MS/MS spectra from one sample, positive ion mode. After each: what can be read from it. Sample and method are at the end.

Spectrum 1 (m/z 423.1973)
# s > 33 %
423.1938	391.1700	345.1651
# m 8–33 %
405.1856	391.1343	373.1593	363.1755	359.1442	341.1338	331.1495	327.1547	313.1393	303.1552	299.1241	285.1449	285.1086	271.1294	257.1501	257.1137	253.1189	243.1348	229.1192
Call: No confident match or formula. Retention 7.5 min.

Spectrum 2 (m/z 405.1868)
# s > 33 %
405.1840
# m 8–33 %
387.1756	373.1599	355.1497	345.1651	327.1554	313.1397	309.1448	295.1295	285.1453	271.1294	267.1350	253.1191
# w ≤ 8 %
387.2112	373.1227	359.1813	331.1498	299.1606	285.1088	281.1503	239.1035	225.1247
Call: The ion is C22H29O7+. (p = 0.99). Retention 7.6 min.
Peaks: 405.1840: C22H29O7+ precursor; 387.1756: C22H27O6+ loss of H2O; 373.1599: C21H25O6+ loss of CH4O; 359.1813: C21H27O5+ loss of CH2O2; 355.1497: C21H23O5+ loss of CH6O2; 345.1651: C20H25O5+ loss of C2H4O2; 331.1498: C19H23O5+ loss of C3H6O2; 327.1554: C20H23O4+ loss of C2H6O3; 313.1397: C19H21O4+ loss of C3H8O3; 309.1448: C20H21O3+ loss of C2H8O4; 299.1606: C19H23O3+; 295.1295: C19H19O3+; 285.1453: C18H21O3+; 285.1088: C17H17O4+; 281.1503: C19H21O2+; 271.1294: C17H19O3+; 267.1350: C18H19O2+; 253.1191: C17H17O2+; 239.1035: C16H15O2+; 225.1247: C16H17O+

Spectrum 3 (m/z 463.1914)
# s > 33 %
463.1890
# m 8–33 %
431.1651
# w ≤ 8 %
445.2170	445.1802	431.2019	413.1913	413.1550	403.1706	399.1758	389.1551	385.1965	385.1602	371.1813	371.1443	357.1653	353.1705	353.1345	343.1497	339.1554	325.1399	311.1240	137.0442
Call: The ion is C24H31O9+. (p = 0.98). Retention 7.6 min.
Peaks: 463.1890: C24H31O9+ precursor; 445.1802: C24H29O8+ loss of H2O; 431.1651: C23H27O8+ loss of CH4O; 413.1550: C23H25O7+ loss of CH6O2; 403.1706: C22H27O7+ loss of C2H4O2; 399.1758: C23H27O6+ loss of CH2O2 + H2O; 389.1551: C21H25O7+ loss of C3H6O2; 385.1965: C23H29O5+ loss of CH2O4; 385.1602: C22H25O6+ loss of C2H6O3; 371.1813: C22H27O5+ loss of C2H4O4; 371.1443: C21H23O6+ loss of C3H8O3; 357.1653: C21H25O5+; 353.1705: C22H25O4+; 353.1345: C21H21O5+; 343.1497: C20H23O5+; 339.1554: C21H23O4+; 325.1399: C20H21O4+; 311.1240: C19H19O4+

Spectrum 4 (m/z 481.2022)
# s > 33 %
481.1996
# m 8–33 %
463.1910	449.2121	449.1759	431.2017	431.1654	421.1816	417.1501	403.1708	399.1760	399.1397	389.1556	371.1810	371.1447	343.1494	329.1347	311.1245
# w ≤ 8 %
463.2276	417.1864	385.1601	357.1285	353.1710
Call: The ion is C24H33O10+. This ion alone may not settle the call. (p = 0.92). Retention 7.6 min.
Peaks: 481.1996: C24H33O10+ precursor; 463.1910: C24H31O9+ loss of H2O; 449.1759: C23H29O9+ loss of CH4O; 431.1654: C23H27O8+ loss of CH6O2; 421.1816: C22H29O8+ loss of C2H4O2; 417.1864: C23H29O7+ loss of CH2O2 + H2O; 417.1501: C22H25O8+ loss of C2H8O2; 403.1708: C22H27O7+ loss of C2H6O3; 399.1760: C23H27O6+ loss of CH6O4; 399.1397: C22H23O7+ loss of C2H10O3; 389.1556: C21H25O7+ loss of C3H8O3; 385.1601: C22H25O6+ loss of C2H8O4; 371.1810: C22H27O5+; 371.1447: C21H23O6+; 353.1710: C22H25O4+; 343.1494: C20H23O5+; 329.1347: C19H21O5+

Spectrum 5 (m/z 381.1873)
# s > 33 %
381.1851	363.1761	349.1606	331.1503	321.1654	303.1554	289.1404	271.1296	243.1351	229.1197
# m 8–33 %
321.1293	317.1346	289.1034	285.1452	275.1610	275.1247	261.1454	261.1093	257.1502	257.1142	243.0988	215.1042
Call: Ion C20H29O7+, likely [M+H]+ of C20H28O7; structure open. (p = 0.90). Retention 7.6 min.
Peaks: 381.1851: C20H29O7+ precursor; 363.1761: C20H27O6+ loss of H2O; 349.1606: C19H25O6+ loss of CH4O; 331.1503: C19H23O5+ loss of CH6O2; 321.1654: C18H25O5+ loss of C2H4O2; 321.1293: C17H21O6+ loss of C3H8O; 317.1346: C18H21O5+ loss of C2H8O2; 303.1554: C18H23O4+ loss of C2H6O3; 289.1404: C17H21O4+ loss of C3H8O3; 285.1452: C18H21O3+ loss of C2H8O4; 275.1610: C17H23O3+; 275.1247: C16H19O4+; 271.1296: C17H19O3+; 261.1454: C16H21O3+; 261.1093: C15H17O4+; 257.1502: C17H21O2+; 243.1351: C16H19O2+; 229.1197: C15H17O2+; 215.1042: C14H15O2+

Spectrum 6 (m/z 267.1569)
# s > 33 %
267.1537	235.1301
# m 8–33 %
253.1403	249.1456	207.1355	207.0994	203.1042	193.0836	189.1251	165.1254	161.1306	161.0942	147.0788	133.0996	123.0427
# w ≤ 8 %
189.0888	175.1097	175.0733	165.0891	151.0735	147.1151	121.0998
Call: Unassigned. Retention 7.6 min.

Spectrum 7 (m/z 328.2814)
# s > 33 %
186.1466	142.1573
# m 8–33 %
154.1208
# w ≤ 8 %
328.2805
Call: The ion is C19H38NO3+. (p = 0.99). Retention 7.7 min.
Peaks: 328.2805: C19H38NO3+ precursor; 186.1466: C10H20NO2+; 154.1208: C9H16NO+; 142.1573: C9H20N+

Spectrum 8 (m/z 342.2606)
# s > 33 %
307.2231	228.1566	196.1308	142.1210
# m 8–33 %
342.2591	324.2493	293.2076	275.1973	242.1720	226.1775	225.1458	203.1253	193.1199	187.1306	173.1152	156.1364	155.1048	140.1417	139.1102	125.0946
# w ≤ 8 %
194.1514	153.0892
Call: Tentative composition C19H36NO4+. (p = 0.89). Retention 7.7 min.
Peaks: 342.2591: C19H36NO4+ precursor; 324.2493: C19H34NO3+ loss of H2O; 307.2231: C19H31O3+ loss of H2O + NH3; 293.2076: C18H29O3+ loss of CH7NO; 275.1973: C18H27O2+ loss of CH9NO2; 242.1720: C13H24NO3+; 228.1566: C12H22NO3+; 226.1775: C13H24NO2+; 225.1458: C13H21O3+; 203.1253: C10H19O4+; 196.1308: C11H18NO2+; 194.1514: C12H20NO+; 187.1306: C10H19O3+; 173.1152: C9H17O3+; 156.1364: C9H18NO+; 155.1048: C9H15O2+; 153.0892: C9H13O2+; 142.1210: C8H16NO+; 140.1417: C9H18N+; 139.1102: C9H15O+; 125.0946: C8H13O+

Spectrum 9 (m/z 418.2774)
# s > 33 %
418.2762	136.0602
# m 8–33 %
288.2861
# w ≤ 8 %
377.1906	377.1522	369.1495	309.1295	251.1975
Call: No confident match or formula. Retention 7.7 min.

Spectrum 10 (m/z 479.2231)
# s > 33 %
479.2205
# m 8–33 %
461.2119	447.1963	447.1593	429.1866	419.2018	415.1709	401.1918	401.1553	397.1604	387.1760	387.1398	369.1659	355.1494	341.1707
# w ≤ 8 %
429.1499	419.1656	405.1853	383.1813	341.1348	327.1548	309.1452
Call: Ion C25H35O9+, likely [M+H]+ of C25H34O9; structure open. (p = 0.72). Retention 7.8 min.
Peaks: 479.2205: C25H35O9+ precursor; 461.2119: C25H33O8+ loss of H2O; 447.1963: C24H31O8+ loss of CH4O; 429.1866: C24H29O7+ loss of CH6O2; 419.2018: C23H31O7+ loss of C2H4O2; 419.1656: C22H27O8+ loss of C3H8O; 415.1709: C23H27O7+ loss of C2H8O2; 405.1853: C22H29O7+ loss of C3H6O2; 401.1918: C23H29O6+ loss of C2H6O3; 401.1553: C22H25O7+ loss of C3H10O2; 397.1604: C23H25O6+ loss of C2H10O3; 387.1760: C22H27O6+ loss of C3H8O3; 383.1813: C23H27O5+ loss of C2H8O4; 369.1659: C22H25O5+; 341.1707: C21H25O4+; 327.1548: C20H23O4+

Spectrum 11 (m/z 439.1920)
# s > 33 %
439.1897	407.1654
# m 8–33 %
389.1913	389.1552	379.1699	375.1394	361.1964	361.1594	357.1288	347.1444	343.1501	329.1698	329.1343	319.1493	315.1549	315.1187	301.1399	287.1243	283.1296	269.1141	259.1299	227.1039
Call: Ion C22H31O9+, likely [M+H]+ of C22H30O9; structure open. (p = 0.83). Retention 7.8 min.
Peaks: 439.1897: C22H31O9+ precursor; 407.1654: C21H27O8+ loss of CH4O; 389.1552: C21H25O7+ loss of CH6O2; 379.1699: C20H27O7+ loss of C2H4O2; 375.1394: C20H23O7+ loss of C2H8O2; 361.1964: C21H29O5+ loss of CH2O4; 361.1594: C20H25O6+ loss of C2H6O3; 357.1288: C20H21O6+ loss of C2H10O3; 347.1444: C19H23O6+ loss of C3H8O3; 343.1501: C20H23O5+ loss of C2H8O4; 329.1698: C20H25O4+; 329.1343: C19H21O5+; 319.1493: C18H23O5+; 315.1549: C19H23O4+; 301.1399: C18H21O4+; 287.1243: C17H19O4+; 259.1299: C16H19O3+; 227.1039: C15H15O2+

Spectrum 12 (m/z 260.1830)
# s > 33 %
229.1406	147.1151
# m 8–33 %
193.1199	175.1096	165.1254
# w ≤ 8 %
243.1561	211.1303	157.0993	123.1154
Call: The ion is C13H26NO4+. (p = 1.00). Retention 7.8 min.
Peaks: 243.1561: C13H23O4+ loss of NH3; 229.1406: C12H21O4+ loss of CH5N; 211.1303: C12H19O3+ loss of CH7NO; 193.1199: C12H17O2+ loss of CH9NO2; 175.1096: C12H15O+ loss of CH11NO3; 165.1254: C11H17O+ loss of C2H9NO3; 157.0993: C12H13+; 147.1151: C11H15+; 123.1154: C9H15+

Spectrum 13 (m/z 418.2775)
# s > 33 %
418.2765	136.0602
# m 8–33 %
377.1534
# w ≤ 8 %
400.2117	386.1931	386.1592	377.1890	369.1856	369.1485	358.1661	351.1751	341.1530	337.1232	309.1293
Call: Unknown. Retention 7.8 min.

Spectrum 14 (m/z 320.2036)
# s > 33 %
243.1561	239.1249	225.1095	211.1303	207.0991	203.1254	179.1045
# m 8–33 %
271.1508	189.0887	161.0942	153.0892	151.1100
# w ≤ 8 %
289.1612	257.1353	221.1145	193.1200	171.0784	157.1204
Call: The ion is C15H30NO6+. (p = 1.00). Retention 7.9 min.
Peaks: 289.1612: C14H25O6+ loss of CH5N; 271.1508: C14H23O5+ loss of CH7NO; 257.1353: C13H21O5+ loss of C2H9NO; 243.1561: C13H23O4+ loss of C2H7NO2; 239.1249: C13H19O4+ loss of C2H11NO2; 225.1095: C12H17O4+ loss of C3H13NO2; 221.1145: C13H17O3+ loss of C2H13NO3; 211.1303: C12H19O3+; 207.0991: C12H15O3+; 203.1254: C10H19O4+; 193.1200: C12H17O2+; 189.0887: C12H13O2+; 171.0784: C12H11O+; 161.0942: C11H13O+; 157.1204: C9H17O2+; 153.0892: C9H13O2+; 151.1100: C10H15O+

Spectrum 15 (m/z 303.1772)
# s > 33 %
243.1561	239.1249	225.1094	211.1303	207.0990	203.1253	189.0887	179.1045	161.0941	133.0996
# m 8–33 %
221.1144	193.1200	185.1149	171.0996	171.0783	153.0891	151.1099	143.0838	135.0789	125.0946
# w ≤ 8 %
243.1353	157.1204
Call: Ion C15H27O6+, likely [M+H]+ of C15H26O6; structure open. (p = 0.98). Retention 7.9 min.
Peaks: 243.1561: C13H23O4+ loss of C2H4O2; 239.1249: C13H19O4+ loss of C2H8O2; 225.1094: C12H17O4+ loss of C3H10O2; 221.1144: C13H17O3+ loss of C2H10O3; 211.1303: C12H19O3+ loss of C3H8O3; 207.0990: C12H15O3+ loss of C3H12O3; 203.1253: C10H19O4+; 193.1200: C12H17O2+; 189.0887: C12H13O2+; 185.1149: C10H17O3+; 171.0996: C9H15O3+; 171.0783: C12H11O+; 161.0941: C11H13O+; 157.1204: C9H17O2+; 153.0891: C9H13O2+; 151.1099: C10H15O+; 143.0838: C11H11+; 135.0789: C9H11O+; 133.0996: C10H13+; 125.0946: C8H13O+

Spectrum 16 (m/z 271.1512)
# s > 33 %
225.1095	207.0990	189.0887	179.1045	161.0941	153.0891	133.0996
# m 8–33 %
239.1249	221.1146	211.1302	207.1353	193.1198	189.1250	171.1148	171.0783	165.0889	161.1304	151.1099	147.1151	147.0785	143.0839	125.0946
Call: The ion is C14H23O5+. (p = 1.00) Co-elutes with scan 14, which gives this ion as a fragment: possibly formed in the source. Retention 7.9 min.
Peaks: 239.1249: C13H19O4+ loss of CH4O; 225.1095: C12H17O4+ loss of C2H6O; 221.1146: C13H17O3+ loss of CH6O2; 211.1302: C12H19O3+ loss of C2H4O2; 207.1353: C13H19O2+ loss of CH2O2 + H2O; 207.0990: C12H15O3+ loss of C2H8O2; 193.1198: C12H17O2+ loss of C2H6O3; 189.1250: C13H17O+ loss of CH6O4; 189.0887: C12H13O2+ loss of C2H10O3; 179.1045: C11H15O2+ loss of C3H8O3; 171.1148: C13H15+; 171.0783: C12H11O+; 165.0889: C10H13O2+; 161.1304: C12H17+; 161.0941: C11H13O+; 153.0891: C9H13O2+; 151.1099: C10H15O+; 147.1151: C11H15+; 147.0785: C10H11O+; 143.0839: C11H11+; 133.0996: C10H13+; 125.0946: C8H13O+

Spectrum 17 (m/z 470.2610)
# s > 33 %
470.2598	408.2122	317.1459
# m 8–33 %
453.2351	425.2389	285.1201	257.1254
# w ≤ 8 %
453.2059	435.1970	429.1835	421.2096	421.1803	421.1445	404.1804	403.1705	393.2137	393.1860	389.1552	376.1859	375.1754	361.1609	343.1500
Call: The ion is C26H36N3O5+. (p = 0.92). Retention 7.9 min.
Peaks: 470.2598: C26H36N3O5+ precursor; 425.2389: C25H33N2O4+ loss of CH3NO; 408.2122: C25H30NO4+ loss of CH6N2O; 393.2137: C24H29N2O3+ loss of C2H7NO2; 376.1859: C24H26NO3+ loss of C2H10N2O2; 343.1500: C20H23O5+; 317.1459: C17H21N2O4+; 285.1201: C16H17N2O3+; 257.1254: C15H17N2O2+

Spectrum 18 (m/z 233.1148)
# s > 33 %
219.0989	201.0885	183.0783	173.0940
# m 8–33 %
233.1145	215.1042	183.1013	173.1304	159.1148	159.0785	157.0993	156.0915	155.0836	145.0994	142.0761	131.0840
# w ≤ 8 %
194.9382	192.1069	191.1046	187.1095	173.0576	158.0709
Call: The ion is C14H17O3+. (p = 1.00). Retention 7.9 min.
Peaks: 233.1145: C14H17O3+ precursor; 219.0989: C13H15O3+ loss of CH2; 215.1042: C14H15O2+ loss of H2O; 201.0885: C13H13O2+ loss of CH4O; 191.1046: C12H15O2+ loss of C2H2O; 187.1095: C13H15O+ loss of CH2O2; 183.0783: C13H11O+ loss of CH6O2; 173.0940: C12H13O+ loss of C2H4O2; 173.0576: C11H9O2+ loss of C3H8O; 159.1148: C12H15+ loss of C2H2O3; 159.0785: C11H11O+ loss of C3H6O2; 157.0993: C12H13+ loss of C2H4O3; 155.0836: C12H11+ loss of C2H6O3; 145.0994: C11H13+ loss of C3H4O3; 142.0761: C11H10+•; 131.0840: C10H11+

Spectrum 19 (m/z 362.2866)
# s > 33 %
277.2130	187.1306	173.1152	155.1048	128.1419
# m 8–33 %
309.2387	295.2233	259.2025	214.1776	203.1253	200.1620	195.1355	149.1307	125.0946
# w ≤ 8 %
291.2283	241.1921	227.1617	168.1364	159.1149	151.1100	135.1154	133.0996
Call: The ion is C19H40NO5+. Likely class: Fatty Acyls. (p = 1.00). Retention 7.9 min.
Peaks: 309.2387: C19H33O3+ loss of 2 H2O + NH3; 295.2233: C18H31O3+ loss of CH9NO2; 291.2283: C19H31O2+ loss of H9NO3; 277.2130: C18H29O2+ loss of CH11NO3; 259.2025: C18H27O+; 214.1776: C12H24NO2+; 203.1253: C10H19O4+; 200.1620: C11H22NO2+; 195.1355: C12H19O2+; 187.1306: C10H19O3+; 173.1152: C9H17O3+; 168.1364: C10H18NO+; 159.1149: C12H15+; 155.1048: C9H15O2+; 151.1100: C10H15O+; 149.1307: C11H17+; 135.1154: C10H15+; 133.0996: C10H13+; 125.0946: C8H13O+

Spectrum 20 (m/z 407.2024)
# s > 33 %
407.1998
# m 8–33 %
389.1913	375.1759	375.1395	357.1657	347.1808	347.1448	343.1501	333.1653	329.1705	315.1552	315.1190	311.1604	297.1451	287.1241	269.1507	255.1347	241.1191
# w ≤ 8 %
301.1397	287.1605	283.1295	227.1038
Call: Ion C22H31O7+, likely [M+H]+ of C22H30O7; structure open. (p = 0.97). Retention 8.0 min.
Peaks: 407.1998: C22H31O7+ precursor; 389.1913: C22H29O6+ loss of H2O; 375.1759: C21H27O6+ loss of CH4O; 357.1657: C21H25O5+ loss of CH6O2; 347.1808: C20H27O5+ loss of C2H4O2; 347.1448: C19H23O6+ loss of C3H8O; 343.1501: C20H23O5+ loss of C2H8O2; 333.1653: C19H25O5+ loss of C3H6O2; 329.1705: C20H25O4+ loss of C2H6O3; 315.1552: C19H23O4+ loss of C3H8O3; 311.1604: C20H23O3+ loss of C2H8O4; 301.1397: C18H21O4+; 297.1451: C19H21O3+; 287.1605: C18H23O3+; 287.1241: C17H19O4+; 269.1507: C18H21O2+; 255.1347: C17H19O2+; 241.1191: C16H17O2+; 227.1038: C15H15O2+

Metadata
Listed for the study as a whole: Synechococcus, environmental samples
Instrument: Orbitrap Fusion
Preparation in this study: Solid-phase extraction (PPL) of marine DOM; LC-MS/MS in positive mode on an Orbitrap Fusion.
Sample: material: algal extract diluted in marine DOM; method: positive mode MS2, Orbitrap Fusion
Data set: DOM Interlab-LCMS 2021 - lab20
Repository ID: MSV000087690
